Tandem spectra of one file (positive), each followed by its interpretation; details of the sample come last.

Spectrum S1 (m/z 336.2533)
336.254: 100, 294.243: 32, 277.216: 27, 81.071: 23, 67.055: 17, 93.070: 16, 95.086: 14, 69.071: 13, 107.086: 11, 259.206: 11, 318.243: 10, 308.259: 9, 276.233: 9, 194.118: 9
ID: The ion is C20H34NO3+. Retention time: 4.7 min.
Peak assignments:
  67.055 C5H7+
  69.071 C5H9+
  81.071 C6H9+
  93.070 C7H9+
  95.086 C7H11+
  107.086 C8H11+
  194.118 C11H16NO2+
  259.206 C18H27O+ loss of C2H7NO2
  276.233 C18H30NO+ loss of C2H4O2
  277.216 C18H29O2+ loss of C2H5NO
  294.243 C18H32NO2+ loss of C2H2O
  308.259 C19H34NO2+ loss of CO
  318.243 C20H32NO2+ loss of H2O
  336.254 C20H34NO3+ (precursor)

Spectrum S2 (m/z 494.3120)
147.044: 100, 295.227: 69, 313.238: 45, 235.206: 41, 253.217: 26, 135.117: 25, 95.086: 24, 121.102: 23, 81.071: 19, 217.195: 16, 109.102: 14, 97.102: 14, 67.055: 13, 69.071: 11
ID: C27H44NO7+; most likely C27H40O7 as [M+NH4]+. No structure assigned. Retention time: 4.7 min.
Peak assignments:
  67.055 C5H7+
  69.071 C5H9+
  81.071 C6H9+
  95.086 C7H11+
  97.102 C7H13+
  109.102 C8H13+
  121.102 C9H13+
  135.117 C10H15+
  147.044 C9H7O2+
  217.195 C16H25+
  235.206 C16H27O+
  253.217 C16H29O2+
  295.227 C18H31O3+
  313.238 C18H33O4+

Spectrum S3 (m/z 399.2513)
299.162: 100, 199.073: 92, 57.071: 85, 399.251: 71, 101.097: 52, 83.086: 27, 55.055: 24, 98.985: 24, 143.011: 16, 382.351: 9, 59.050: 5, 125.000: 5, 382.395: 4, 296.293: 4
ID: C18H39O7P, seen as [M+H]+. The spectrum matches Tri(butoxyethyl)phosphate, CCCCOCCOP(=O)(OCCOCCCC)OCCOCCCC (MSI level 2). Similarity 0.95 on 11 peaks. Retention time: 4.7 min.
Peak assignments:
  55.055 C4H7+
  57.071 C4H9+
  59.050 C3H7O+
  83.086 C6H11+
  98.985 H4O4P+
  101.097 C6H13O+
  125.000 C2H6O4P+
  143.011 C2H8O5P+
  199.073 C6H16O5P+
  299.162 C12H28O6P+
  399.251 C18H40O7P+ (precursor)

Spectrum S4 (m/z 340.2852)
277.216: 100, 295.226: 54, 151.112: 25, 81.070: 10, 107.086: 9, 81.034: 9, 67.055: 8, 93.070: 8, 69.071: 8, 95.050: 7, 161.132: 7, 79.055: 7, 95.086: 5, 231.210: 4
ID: C20H38NO3+; most likely C20H34O3 as [M+NH4]+. No structure assigned. Retention time: 4.7 min.
Peak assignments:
  67.055 C5H7+
  69.071 C5H9+
  79.055 C6H7+
  81.034 C5H5O+
  81.070 C6H9+
  93.070 C7H9+
  95.050 C6H7O+
  95.086 C7H11+
  107.086 C8H11+
  151.112 C10H15O+
  161.132 C12H17+
  277.216 C18H29O2+ loss of C2H9NO
  295.226 C18H31O3+ loss of C2H7N

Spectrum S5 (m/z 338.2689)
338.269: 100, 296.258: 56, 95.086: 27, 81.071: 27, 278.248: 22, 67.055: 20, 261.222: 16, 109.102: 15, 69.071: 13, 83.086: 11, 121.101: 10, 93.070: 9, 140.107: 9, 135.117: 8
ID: The ion is C20H36NO3+. Retention time: 5.0 min.
Peak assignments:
  67.055 C5H7+
  69.071 C5H9+
  81.071 C6H9+
  83.086 C6H11+
  93.070 C7H9+
  95.086 C7H11+
  109.102 C8H13+
  121.101 C9H13+
  135.117 C10H15+
  140.107 C8H14NO+
  261.222 C18H29O+ loss of C2H7NO2
  278.248 C18H32NO+ loss of C2H4O2
  296.258 C18H34NO2+ loss of C2H2O
  338.269 C20H36NO3+ (precursor)

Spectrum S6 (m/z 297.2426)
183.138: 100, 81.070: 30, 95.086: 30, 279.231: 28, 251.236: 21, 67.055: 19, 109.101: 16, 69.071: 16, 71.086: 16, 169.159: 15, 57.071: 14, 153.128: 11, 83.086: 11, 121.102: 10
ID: The ion is C18H33O3+. Retention time: 5.0 min.
Peak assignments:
  57.071 C4H9+
  67.055 C5H7+
  69.071 C5H9+
  71.086 C5H11+
  81.070 C6H9+
  83.086 C6H11+
  95.086 C7H11+
  109.101 C8H13+
  121.102 C9H13+
  153.128 C10H17O+
  169.159 C11H21O+
  183.138 C11H19O2+
  251.236 C17H31O+ loss of CH2O2
  279.231 C18H31O2+ loss of H2O

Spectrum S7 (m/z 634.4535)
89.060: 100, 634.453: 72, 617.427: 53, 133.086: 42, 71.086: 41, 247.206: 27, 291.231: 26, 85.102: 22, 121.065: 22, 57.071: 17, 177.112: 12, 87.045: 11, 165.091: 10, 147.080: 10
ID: Putatively Nonoxynol-9 (C33H60O10, [M+NH4]+): CCCCCCCCCc1ccc(OCCOCCOCCOCCOCCOCCOCCOCCOCCO)cc1. Retention time: 5.1 min.
Peak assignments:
  57.071 C4H9+ from *CCCC
  71.086 C5H11+ from *CCCCC
  85.102 C6H13+ from *CCCCCC
  87.045 C4H7O2+
  89.060 C4H9O2+ from *CCOCCO
  121.065 C8H9O+
  133.086 C6H13O3+ from *CCOCCOCCO
  147.080 C10H11O+
  165.091 C10H13O2+
  177.112 C8H17O4+ from *CCOCCOCCOCCO
  247.206 C17H27O+ from *CCOc1ccc(CCCCCCCCC)cc1
  291.231 C19H31O2+ from *CCOCCOc1ccc(CCCCCCCCC)cc1
  617.427 C33H61O10+ loss of NH3
  634.453 C33H64NO10+ (precursor)

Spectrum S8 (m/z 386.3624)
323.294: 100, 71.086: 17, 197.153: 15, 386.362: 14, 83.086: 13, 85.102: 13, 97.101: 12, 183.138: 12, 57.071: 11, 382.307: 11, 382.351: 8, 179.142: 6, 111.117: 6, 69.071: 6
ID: The ion is C23H48NO3+. Retention time: 5.1 min.
Peak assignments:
  57.071 C4H9+
  69.071 C5H9+
  71.086 C5H11+
  83.086 C6H11+
  85.102 C6H13+
  97.101 C7H13+
  111.117 C8H15+
  179.142 C12H19O+
  183.138 C11H19O2+
  197.153 C12H21O2+
  323.294 C21H39O2+ loss of C2H9NO
  386.362 C23H48NO3+ (precursor)

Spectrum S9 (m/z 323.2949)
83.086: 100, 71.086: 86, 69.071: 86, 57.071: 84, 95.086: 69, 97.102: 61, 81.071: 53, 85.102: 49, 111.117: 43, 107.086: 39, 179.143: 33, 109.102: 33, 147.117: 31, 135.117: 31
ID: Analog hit: 16-hydroxypalmitic acid | O=C(O)CCCCCCCCCCCCCCCO | [M+H-H2O]+ | delta +68.0626 | +C5H8. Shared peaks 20, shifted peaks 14. Ion formula C21H39O2+. The link is tentative. May be an in-source fragment of S8. Retention time: 5.1 min.
Peak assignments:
  57.071 C4H9+
  69.071 C5H9+
  71.086 C5H11+
  81.071 C6H9+
  83.086 C6H11+
  85.102 C6H13+
  95.086 C7H11+
  97.102 C7H13+
  107.086 C8H11+
  109.102 C8H13+
  111.117 C8H15+
  135.117 C10H15+
  147.117 C11H15+
  179.143 C12H19O+

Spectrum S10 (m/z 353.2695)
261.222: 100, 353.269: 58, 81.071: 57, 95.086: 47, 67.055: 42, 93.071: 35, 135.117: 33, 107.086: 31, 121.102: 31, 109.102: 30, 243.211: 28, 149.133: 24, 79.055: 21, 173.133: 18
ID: Lipid MG 18:3 (C21H36O4, [M+H]+); chains and positions are not fixed. Retention time: 5.2 min.
Peak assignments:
  67.055 C5H7+
  79.055 C6H7+
  81.071 C6H9+
  93.071 C7H9+
  95.086 C7H11+
  107.086 C8H11+
  109.102 C8H13+
  121.102 C9H13+
  135.117 C10H15+
  149.133 C11H17+
  173.133 C13H17+
  243.211 C18H27+
  261.222 C18H29O+ loss of C3H8O3
  353.269 C21H37O4+ (precursor)

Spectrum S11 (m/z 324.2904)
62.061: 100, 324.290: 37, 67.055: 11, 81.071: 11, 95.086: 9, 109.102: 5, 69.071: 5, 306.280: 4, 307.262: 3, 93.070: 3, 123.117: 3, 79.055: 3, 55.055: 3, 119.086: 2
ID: Lipid NAE 18:2 (C20H37NO2, [M+H]+); chains and positions are not fixed. Retention time: 5.2 min.
Peak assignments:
  62.061 C2H8NO+
  67.055 C5H7+
  69.071 C5H9+
  81.071 C6H9+
  95.086 C7H11+
  109.102 C8H13+
  324.290 C20H38NO2+ (precursor)

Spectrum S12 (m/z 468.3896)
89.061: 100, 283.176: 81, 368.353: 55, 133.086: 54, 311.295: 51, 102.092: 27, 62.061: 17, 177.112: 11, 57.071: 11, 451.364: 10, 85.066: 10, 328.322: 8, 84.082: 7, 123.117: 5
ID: The ion is C24H54NO7+. Likely class: Organooxygen compounds. Retention time: 5.3 min.
Peak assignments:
  57.071 C4H9+
  85.066 C5H9O+
  123.117 C9H15+
  283.176 C12H27O7+
  368.353 C23H46NO2+
  451.364 C24H51O7+ loss of NH3

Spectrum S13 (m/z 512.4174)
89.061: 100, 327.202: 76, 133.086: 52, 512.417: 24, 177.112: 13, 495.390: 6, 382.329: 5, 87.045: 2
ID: C26H58NO8+; most likely C26H54O8 as [M+NH4]+. No structure assigned. Likely class: Organooxygen compounds. Retention time: 5.3 min.
Peak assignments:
  89.061 C4H9O2+
  133.086 C6H13O3+
  177.112 C8H17O4+
  327.202 C14H31O8+
  495.390 C26H55O8+ loss of NH3
  512.417 C26H58NO8+ (precursor)
Chance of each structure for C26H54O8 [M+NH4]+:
  Dodecylheptaglycol, CCCCCCCCCCCCOCCOCCOCCOCCOCCOCCOCCO 30%
  CCCCCCCCCCC(C)OCCOCCOCCOCCOCCOCCOCCO (in silico) 5%
  other 65%

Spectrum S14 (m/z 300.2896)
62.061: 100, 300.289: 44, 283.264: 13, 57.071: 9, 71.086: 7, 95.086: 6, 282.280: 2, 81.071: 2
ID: Level 2: Palmitoylethanolamide | C18H37NO2 | [M+H]+ | CCCCCCCCCCCCCCCC(=O)NCCO Chain isomers are possible. Retention time: 5.5 min.
Peak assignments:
  57.071 C4H9+
  62.061 C2H8NO+
  71.086 C5H11+
  81.071 C6H9+
  95.086 C7H11+
  282.280 C18H36NO+ loss of H2O
  283.264 C18H35O2+ loss of NH3
  300.289 C18H38NO2+ (precursor)

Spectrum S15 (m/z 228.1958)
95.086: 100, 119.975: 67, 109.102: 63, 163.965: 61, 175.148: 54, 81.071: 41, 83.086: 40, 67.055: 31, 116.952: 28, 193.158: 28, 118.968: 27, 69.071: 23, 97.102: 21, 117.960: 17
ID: The ion is C13H26NO2+. Retention time: 5.5 min.
Peak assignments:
  67.055 C5H7+
  69.071 C5H9+
  81.071 C6H9+
  83.086 C6H11+
  95.086 C7H11+
  97.102 C7H13+
  109.102 C8H13+
  175.148 C13H19+ loss of 2 H2O + NH3
  193.158 C13H21O+ loss of H2O + NH3

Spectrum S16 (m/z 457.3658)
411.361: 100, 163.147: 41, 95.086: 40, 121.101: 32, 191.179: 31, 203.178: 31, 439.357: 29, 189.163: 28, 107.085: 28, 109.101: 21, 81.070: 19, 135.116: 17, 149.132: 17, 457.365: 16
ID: C30H49O3+; most likely C30H48O3 as [M+H]+. No structure assigned. Likely class: Prenol lipids. Retention time: 5.6 min.
Peak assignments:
  81.070 C6H9+
  95.086 C7H11+
  107.085 C8H11+
  109.101 C8H13+
  121.101 C9H13+
  135.116 C10H15+
  149.132 C11H17+
  163.147 C12H19+
  189.163 C14H21+
  411.361 C29H47O+ loss of CH2O2
  439.357 C30H47O2+ loss of H2O
  457.365 C30H49O3+ (precursor)
Chance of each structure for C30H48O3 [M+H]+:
  Oleanolic acid, CC1(C)CCC2(C(=O)O)CCC3(C)C(=CCC4C5(C)CCC(O)C(C)(C)C5CCC43C)C2C1 30%
  Ursolic acid, CC1CCC2(C(=O)O)CCC3(C)C(=CCC4C5(C)CCC(O)C(C)(C)C5CCC43C)C2C1C 15%
  CC(C)=C1CCC2(C(=O)O)CCC3(C)C(CCC4C5(C)CCC(O)C(C)(C)C5CCC43C)C12 8%
  28-oxoallobetulin, CC1(C)CCC23CCC4(C)C(CCC5C6(C)CCC(O)C(C)(C)C6CCC54C)C2C1OC3=O 4%
  Maprounic acid, CC1(C)CCC2(C(=O)O)CC=C3C(C)(CCC4C3(C)CCC3C(C)(C)C(O)CCC43C)C2C1 3%
  other 40%

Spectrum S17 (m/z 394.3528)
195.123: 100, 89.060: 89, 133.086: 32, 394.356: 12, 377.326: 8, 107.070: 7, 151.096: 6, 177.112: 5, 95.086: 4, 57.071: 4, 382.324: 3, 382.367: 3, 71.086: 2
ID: C21H48NO5+; most likely C21H44O5 as [M+NH4]+. No structure assigned. Likely class: Organooxygen compounds. Retention time: 5.6 min.
Peak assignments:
  57.071 C4H9+
  95.086 C7H11+
  107.070 C4H11O3+
  151.096 C6H15O4+
  195.123 C8H19O5+
  377.326 C21H45O5+ loss of NH3
  394.356 C21H48NO5+ (precursor)
Chance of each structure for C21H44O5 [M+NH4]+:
  2-[2-[2-(2-tridecoxyethoxy)ethoxy]ethoxy]ethanol, CCCCCCCCCCCCCOCCOCCOCCOCCO 30%
  2-[2-[2-[2-(11-methyldodecoxy)ethoxy]ethoxy]ethoxy]ethanol, CC(C)CCCCCCCCCCOCCOCCOCCOCCO 5%
  other 65%

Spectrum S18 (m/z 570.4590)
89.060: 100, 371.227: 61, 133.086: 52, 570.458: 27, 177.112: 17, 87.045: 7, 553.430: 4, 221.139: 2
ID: C29H64NO9+; most likely C29H60O9 as [M+NH4]+. No structure assigned. Likely class: Organooxygen compounds. Retention time: 5.6 min.
Peak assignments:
  87.045 C4H7O2+
  89.060 C4H9O2+
  133.086 C6H13O3+
  177.112 C8H17O4+
  371.227 C16H35O9+
  570.458 C29H64NO9+ (precursor)
Chance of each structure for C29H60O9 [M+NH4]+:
  CCCCCCCCCCCC(C)OCCOCCOCCOCCOCCOCCOCCOCCO 26%
  CCCCCCCCCCCCCOCCOCCOCCOCCOCCOCCOCCOCCO 14%
  CCCCCCCCCCC(CC)OCCOCCOCCOCCOCCOCCOCCOCCO (in silico) 4%
  CCCCCCC(CCCCCC)OCCOCCOCCOCCOCCOCCOCCOCCO (in silico) 3%
  other 53%

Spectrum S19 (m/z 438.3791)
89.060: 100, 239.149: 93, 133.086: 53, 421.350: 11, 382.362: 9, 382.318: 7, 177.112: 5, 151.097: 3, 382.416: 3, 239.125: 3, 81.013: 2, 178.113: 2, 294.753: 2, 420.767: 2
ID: C23H52NO6+; most likely C23H48O6 as [M+NH4]+. No structure assigned. Retention time: 5.7 min.
Peak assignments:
  239.149 C10H23O6+
Chance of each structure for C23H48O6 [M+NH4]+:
  2-[2-[2-[2-(2-tridecoxyethoxy)ethoxy]ethoxy]ethoxy]ethanol, CCCCCCCCCCCCCOCCOCCOCCOCCOCCO 30%
  other 70%

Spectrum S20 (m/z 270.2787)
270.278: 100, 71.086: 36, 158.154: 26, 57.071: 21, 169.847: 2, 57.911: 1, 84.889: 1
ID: C17H36NO+; most likely C17H35NO as [M+H]+. No structure assigned. Retention time: 5.8 min.
Peak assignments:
  57.071 C4H9+
  71.086 C5H11+
  158.154 C9H20NO+
  270.278 C17H36NO+ (precursor)
Chance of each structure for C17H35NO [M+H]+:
  N,N-bis(2-ethylhexyl)formamide, CCCCC(CC)CN(C=O)CC(CC)CCCC 28%
  N,N-dioctylformamide, CCCCCCCCN(C=O)CCCCCCCC 6%
  N-octylnonanamide, CCCCCCCCNC(=O)CCCCCCCC 4%
  other 62%

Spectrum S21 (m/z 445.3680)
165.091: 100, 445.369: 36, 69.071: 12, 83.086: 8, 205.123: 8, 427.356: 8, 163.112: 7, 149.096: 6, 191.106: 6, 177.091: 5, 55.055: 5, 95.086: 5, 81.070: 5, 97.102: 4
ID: The ion is C29H49O3+. Likely class: Prenol lipids. Retention time: 6.1 min.
Peak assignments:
  55.055 C4H7+
  69.071 C5H9+
  81.070 C6H9+
  83.086 C6H11+
  95.086 C7H11+
  149.096 C10H13O+
  163.112 C11H15O+
  165.091 C10H13O2+
  177.091 C11H13O2+
  191.106 C12H15O2+
  205.123 C13H17O2+
  427.356 C29H47O2+ loss of H2O
  445.369 C29H49O3+ (precursor)

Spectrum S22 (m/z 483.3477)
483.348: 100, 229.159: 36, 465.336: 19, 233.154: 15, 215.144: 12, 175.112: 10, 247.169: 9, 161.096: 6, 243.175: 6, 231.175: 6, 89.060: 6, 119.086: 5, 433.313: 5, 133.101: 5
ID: Formula only (level 4): ion C31H47O4+; adduct uncertain. Retention time: 6.1 min.
Peak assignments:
  119.086 C9H11+
  133.101 C10H13+
  161.096 C11H13O+
  175.112 C12H15O+
  215.144 C15H19O+
  229.159 C16H21O+
  231.175 C16H23O+
  233.154 C15H21O2+
  243.175 C17H23O+
  247.169 C16H23O2+
  433.313 C30H41O2+ loss of CH6O2
  465.336 C31H45O3+ loss of H2O
  483.348 C31H47O4+ (precursor)

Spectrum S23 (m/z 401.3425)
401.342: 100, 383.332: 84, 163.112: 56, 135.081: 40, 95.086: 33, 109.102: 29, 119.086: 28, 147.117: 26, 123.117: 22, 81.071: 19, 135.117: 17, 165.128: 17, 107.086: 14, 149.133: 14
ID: C27H45O2+; most likely C27H44O2 as [M+H]+. No structure assigned. Retention time: 6.2 min.
Peak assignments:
  81.071 C6H9+
  95.086 C7H11+
  107.086 C8H11+
  109.102 C8H13+
  119.086 C9H11+
  123.117 C9H15+
  135.081 C9H11O+
  135.117 C10H15+
  147.117 C11H15+
  149.133 C11H17+
  163.112 C11H15O+
  165.128 C11H17O+
  383.332 C27H43O+ loss of H2O
  401.342 C27H45O2+ (precursor)
Chance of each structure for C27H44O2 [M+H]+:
  CC(=O)C1(C)CCC2C(C)(CCC3(C)C4CC(C)(C)CCC4(C)CCC23C)C1=O 9%
  12-Deacetylhyrtial, CC1(C)CCCC2(C)C1(C)CCC1(C)C3(C)CC=C(C=O)CC3(C)C(O)CC21C 6%
  7-Oxocholesterol, CC(C)CCCC(C)C1CCC2C3C(=O)C=C4CC(O)CCC4(C)C3CCC12C 3%
  other 82%

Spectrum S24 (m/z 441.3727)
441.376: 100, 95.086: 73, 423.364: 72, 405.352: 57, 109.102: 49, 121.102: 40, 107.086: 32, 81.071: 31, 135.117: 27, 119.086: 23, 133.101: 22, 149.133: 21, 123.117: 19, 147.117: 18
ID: C30H49O2+; most likely C30H48O2 as [M+H]+. No structure assigned. Likely class: Prenol lipids. Retention time: 6.3 min.
Peak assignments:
  81.071 C6H9+
  95.086 C7H11+
  107.086 C8H11+
  109.102 C8H13+
  119.086 C9H11+
  121.102 C9H13+
  123.117 C9H15+
  133.101 C10H13+
  135.117 C10H15+
  147.117 C11H15+
  149.133 C11H17+
  405.352 C30H45+ loss of 2 H2O
  423.364 C30H47O+ loss of H2O
  441.376 C30H49O2+ (precursor)
Chance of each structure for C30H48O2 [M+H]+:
  allobetulone, CC1(C)CCC23CCC4(C)C(CCC5C6(C)CCC(=O)C(C)(C)C6CCC54C)C2C1OC3 8%
  Canophyllal, CC1C(=O)CCC2C1(C)CCC1C2(C)CCC2(C)C3CC(C)(C)CCC3(C=O)CCC12C 6%
  other 86%

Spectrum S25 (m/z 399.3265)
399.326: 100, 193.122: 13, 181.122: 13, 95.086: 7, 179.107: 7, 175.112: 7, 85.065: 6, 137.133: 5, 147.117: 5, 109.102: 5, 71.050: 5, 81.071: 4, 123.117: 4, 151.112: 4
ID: Best ion formula, uncertain: C27H43O2+. Retention time: 6.4 min.
Peak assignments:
  71.050 C4H7O+
  81.071 C6H9+
  85.065 C5H9O+
  95.086 C7H11+
  109.102 C8H13+
  123.117 C9H15+
  137.133 C10H17+
  147.117 C11H15+
  151.112 C10H15O+
  175.112 C12H15O+
  179.107 C11H15O2+
  181.122 C11H17O2+
  193.122 C12H17O2+
  399.326 C27H43O2+ (precursor)

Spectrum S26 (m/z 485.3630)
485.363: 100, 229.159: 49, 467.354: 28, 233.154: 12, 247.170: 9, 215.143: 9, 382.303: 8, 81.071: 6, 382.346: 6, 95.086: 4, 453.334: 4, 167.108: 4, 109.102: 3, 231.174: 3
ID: The ion is C31H49O4+. Retention time: 6.4 min.
Peak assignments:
  81.071 C6H9+
  95.086 C7H11+
  109.102 C8H13+
  167.108 C10H15O2+
  215.143 C15H19O+
  229.159 C16H21O+
  231.174 C16H23O+
  233.154 C15H21O2+
  247.170 C16H23O2+
  467.354 C31H47O3+ loss of H2O
  485.363 C31H49O4+ (precursor)

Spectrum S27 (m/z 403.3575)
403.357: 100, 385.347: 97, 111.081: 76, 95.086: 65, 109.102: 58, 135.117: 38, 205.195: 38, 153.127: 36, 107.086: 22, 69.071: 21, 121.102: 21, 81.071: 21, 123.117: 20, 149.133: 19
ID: The ion is C27H47O2+. Retention time: 6.4 min.
Peak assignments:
  69.071 C5H9+
  81.071 C6H9+
  95.086 C7H11+
  107.086 C8H11+
  109.102 C8H13+
  111.081 C7H11O+
  121.102 C9H13+
  123.117 C9H15+
  135.117 C10H15+
  149.133 C11H17+
  153.127 C10H17O+
  205.195 C15H25+
  385.347 C27H45O+ loss of H2O
  403.357 C27H47O2+ (precursor)

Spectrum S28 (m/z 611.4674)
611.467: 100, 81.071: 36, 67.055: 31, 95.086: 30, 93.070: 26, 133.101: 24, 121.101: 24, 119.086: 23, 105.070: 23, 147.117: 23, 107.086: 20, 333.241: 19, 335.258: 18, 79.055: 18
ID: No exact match. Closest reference: DG 36:6 ([M+H]+ 613.4827), shifted by -2.0157 (-H2). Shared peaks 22, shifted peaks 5. Likely C39H62O5, observed as [M+H]+. The link is tentative. Retention time: 6.5 min.
Peak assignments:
  67.055 C5H7+
  79.055 C6H7+
  81.071 C6H9+
  93.070 C7H9+
  95.086 C7H11+
  105.070 C8H9+
  107.086 C8H11+
  119.086 C9H11+
  121.101 C9H13+
  133.101 C10H13+
  147.117 C11H15+
  333.241 C21H33O3+
  335.258 C21H35O3+
  611.467 C39H63O5+ (precursor)

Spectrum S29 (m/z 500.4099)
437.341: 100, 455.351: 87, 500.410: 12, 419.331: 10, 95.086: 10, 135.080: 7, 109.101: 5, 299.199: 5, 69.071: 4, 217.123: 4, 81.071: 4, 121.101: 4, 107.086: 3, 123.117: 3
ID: The ion is C32H54NO3+. Retention time: 6.5 min.
Peak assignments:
  69.071 C5H9+
  95.086 C7H11+
  109.101 C8H13+
  135.080 C9H11O+
  217.123 C14H17O2+
  299.199 C20H27O2+
  419.331 C30H43O+ loss of C2H11NO2
  437.341 C30H45O2+ loss of C2H9NO
  455.351 C30H47O3+ loss of C2H7N
  500.410 C32H54NO3+ (precursor)

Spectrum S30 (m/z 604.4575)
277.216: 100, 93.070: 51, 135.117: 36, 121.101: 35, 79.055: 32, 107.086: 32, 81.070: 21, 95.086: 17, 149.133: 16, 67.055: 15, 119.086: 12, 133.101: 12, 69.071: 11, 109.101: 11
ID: Best ion formula, uncertain: C36H62NO6+. Retention time: 6.5 min.
Peak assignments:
  67.055 C5H7+
  69.071 C5H9+
  79.055 C6H7+
  81.070 C6H9+
  93.070 C7H9+
  95.086 C7H11+
  107.086 C8H11+
  109.101 C8H13+
  119.086 C9H11+
  121.101 C9H13+
  133.101 C10H13+
  135.117 C10H15+
  149.133 C11H17+
  277.216 C18H29O2+

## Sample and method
Sample origin: Ichnocarpus frutescens
Instrument: Q Exactive
Material: leaves
Method: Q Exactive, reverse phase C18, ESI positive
Extract: ethyl acetate (100%)
Dataset: sdiv ecometabolomics toydataset
Keywords: ecometabolomics
